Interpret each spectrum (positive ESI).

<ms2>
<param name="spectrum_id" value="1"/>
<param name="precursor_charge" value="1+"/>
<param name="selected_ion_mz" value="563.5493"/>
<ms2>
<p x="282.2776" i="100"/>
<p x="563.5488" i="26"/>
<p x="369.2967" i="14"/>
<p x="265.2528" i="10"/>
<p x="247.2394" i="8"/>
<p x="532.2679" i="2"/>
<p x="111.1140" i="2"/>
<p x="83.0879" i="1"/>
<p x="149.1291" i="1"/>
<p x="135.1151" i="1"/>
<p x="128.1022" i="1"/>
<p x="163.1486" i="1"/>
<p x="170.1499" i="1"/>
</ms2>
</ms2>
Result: The ion is C36H71N2O2+. Estimated probability 1.00. It comes off at 2.8 min.
Fragment ions: m/z 563.5488 C36H71N2O2+ precursor | m/z 282.2776 C18H36NO+ | m/z 265.2528 C18H33O+ | m/z 247.2394 C13H31N2O2+

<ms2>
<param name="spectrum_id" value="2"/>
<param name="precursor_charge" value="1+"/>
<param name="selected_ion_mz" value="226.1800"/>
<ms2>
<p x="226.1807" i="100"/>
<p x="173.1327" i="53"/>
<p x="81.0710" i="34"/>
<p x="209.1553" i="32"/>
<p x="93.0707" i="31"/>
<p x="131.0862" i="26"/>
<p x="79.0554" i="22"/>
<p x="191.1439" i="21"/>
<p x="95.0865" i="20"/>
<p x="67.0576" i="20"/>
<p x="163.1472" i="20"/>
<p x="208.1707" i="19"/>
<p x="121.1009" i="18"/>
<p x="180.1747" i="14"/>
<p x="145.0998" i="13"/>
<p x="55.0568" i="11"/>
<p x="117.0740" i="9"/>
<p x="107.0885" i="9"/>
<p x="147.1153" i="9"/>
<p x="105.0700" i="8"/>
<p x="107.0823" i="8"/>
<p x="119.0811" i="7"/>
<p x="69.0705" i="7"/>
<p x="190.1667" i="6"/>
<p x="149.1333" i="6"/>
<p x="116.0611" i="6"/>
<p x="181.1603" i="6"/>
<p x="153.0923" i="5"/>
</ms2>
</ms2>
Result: The ion is C13H24NO2+. Estimated probability 0.99. It comes off at 3.1 min.
Fragment ions: m/z 226.1807 C13H24NO2+ precursor | m/z 209.1553 C13H21O2+ | m/z 208.1707 C13H22NO+ | m/z 191.1439 C13H19O+ | m/z 181.1603 C12H21O+ | m/z 180.1747 C12H22N+ | m/z 173.1327 C13H17+ | m/z 163.1472 C12H19+ | m/z 153.0923 C9H13O2+ | m/z 149.1333 C11H17+ | m/z 131.0862 C10H11+ | m/z 121.1009 C9H13+ | m/z 116.0611 C9H8+• | m/z 105.0700 C8H9+ | m/z 95.0865 C7H11+ | m/z 93.0707 C7H9+ | m/z 81.0710 C6H9+ | m/z 79.0554 C6H7+ | m/z 69.0705 C5H9+

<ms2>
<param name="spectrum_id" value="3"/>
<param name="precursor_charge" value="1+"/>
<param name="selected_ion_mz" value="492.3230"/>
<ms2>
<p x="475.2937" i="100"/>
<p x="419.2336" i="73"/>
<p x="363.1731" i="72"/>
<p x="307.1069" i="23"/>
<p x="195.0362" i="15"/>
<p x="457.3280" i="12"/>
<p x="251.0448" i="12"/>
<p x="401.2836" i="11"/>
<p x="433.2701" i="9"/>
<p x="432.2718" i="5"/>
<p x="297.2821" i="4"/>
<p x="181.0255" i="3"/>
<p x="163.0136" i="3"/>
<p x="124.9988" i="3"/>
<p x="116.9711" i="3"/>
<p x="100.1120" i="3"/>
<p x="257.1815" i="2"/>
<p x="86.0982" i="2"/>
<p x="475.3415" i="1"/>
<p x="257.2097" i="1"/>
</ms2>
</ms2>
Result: C26H48NNaO4P+ fits the precursor and fragments; [M+Na]+ of C26H48NO4P. Structure not assigned. It comes off at 3.4 min.
Fragment ions: m/z 475.2937 C26H45NaO4P+ | m/z 419.2336 C22H37NaO4P+ | m/z 401.2836 C22H42O4P+ | m/z 363.1731 C18H29NaO4P+ | m/z 307.1069 C14H21NaO4P+ | m/z 251.0448 C10H13NaO4P+

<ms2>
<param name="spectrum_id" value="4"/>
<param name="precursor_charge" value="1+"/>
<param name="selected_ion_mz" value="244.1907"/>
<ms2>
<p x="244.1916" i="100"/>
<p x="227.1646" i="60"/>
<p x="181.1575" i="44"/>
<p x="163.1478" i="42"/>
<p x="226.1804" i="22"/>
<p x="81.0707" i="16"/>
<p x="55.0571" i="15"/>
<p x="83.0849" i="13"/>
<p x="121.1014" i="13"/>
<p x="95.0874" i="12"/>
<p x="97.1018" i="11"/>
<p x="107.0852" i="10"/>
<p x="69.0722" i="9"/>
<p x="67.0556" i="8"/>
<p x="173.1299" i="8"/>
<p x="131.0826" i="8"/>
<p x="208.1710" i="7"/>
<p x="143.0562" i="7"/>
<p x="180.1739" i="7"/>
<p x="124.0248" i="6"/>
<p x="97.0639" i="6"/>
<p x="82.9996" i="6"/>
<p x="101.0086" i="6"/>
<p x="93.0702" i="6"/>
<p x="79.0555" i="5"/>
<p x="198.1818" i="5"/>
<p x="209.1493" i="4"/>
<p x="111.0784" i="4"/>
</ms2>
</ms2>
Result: The ion is C13H26NO3+. Class: Fatty Acyls. Estimated probability 1.00. It comes off at 3.4 min.
Fragment ions: m/z 244.1916 C13H26NO3+ precursor | m/z 227.1646 C13H23O3+ | m/z 226.1804 C13H24NO2+ | m/z 208.1710 C13H22NO+ | m/z 180.1739 C12H22N+ | m/z 163.1478 C12H19+ | m/z 121.1014 C9H13+ | m/z 107.0852 C8H11+ | m/z 97.1018 C7H13+ | m/z 97.0639 C6H9O+ | m/z 93.0702 C7H9+ | m/z 83.0849 C6H11+ | m/z 81.0707 C6H9+ | m/z 79.0555 C6H7+ | m/z 67.0556 C5H7+

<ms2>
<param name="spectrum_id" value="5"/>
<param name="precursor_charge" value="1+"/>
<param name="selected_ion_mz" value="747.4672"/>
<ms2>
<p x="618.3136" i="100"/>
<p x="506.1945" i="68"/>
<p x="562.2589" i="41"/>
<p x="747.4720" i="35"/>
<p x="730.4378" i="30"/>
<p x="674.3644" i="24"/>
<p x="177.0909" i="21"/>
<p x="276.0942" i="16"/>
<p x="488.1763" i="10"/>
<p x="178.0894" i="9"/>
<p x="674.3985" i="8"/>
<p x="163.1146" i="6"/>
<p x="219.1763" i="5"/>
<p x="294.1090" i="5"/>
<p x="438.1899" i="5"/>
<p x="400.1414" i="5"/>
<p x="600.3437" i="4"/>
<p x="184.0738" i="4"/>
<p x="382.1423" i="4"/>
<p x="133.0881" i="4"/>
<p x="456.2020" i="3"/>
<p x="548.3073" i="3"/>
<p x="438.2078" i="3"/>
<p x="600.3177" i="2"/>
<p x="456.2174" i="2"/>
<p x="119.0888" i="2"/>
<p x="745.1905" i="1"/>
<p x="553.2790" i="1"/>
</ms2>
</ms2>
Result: Formula only (level 4): C39H69N2O8P, [M+Na]+. It comes off at 3.6 min.
Fragment ions: m/z 747.4720 C39H69N2NaO8P+ precursor | m/z 730.4378 C39H66NNaO8P+ | m/z 618.3136 C31H50NNaO8P+ | m/z 562.2589 C27H42NNaO8P+ | m/z 506.1945 C23H34NNaO8P+ | m/z 219.1763 C15H23O+ | m/z 177.0909 C11H13O2+

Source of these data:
Organism: Homo sapiens
Treatment: before aromatase inhibitor therapy
Time: baseline
Material: serum
Method: positive mode
Clinical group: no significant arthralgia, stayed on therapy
Study: Metabolomics Workbench ST000695 - GNPS - Pilot metabolomics study of aromatase inhibitor associated arthralgias
Tags: Metabolomics Workbench, ST000695, MS analysis
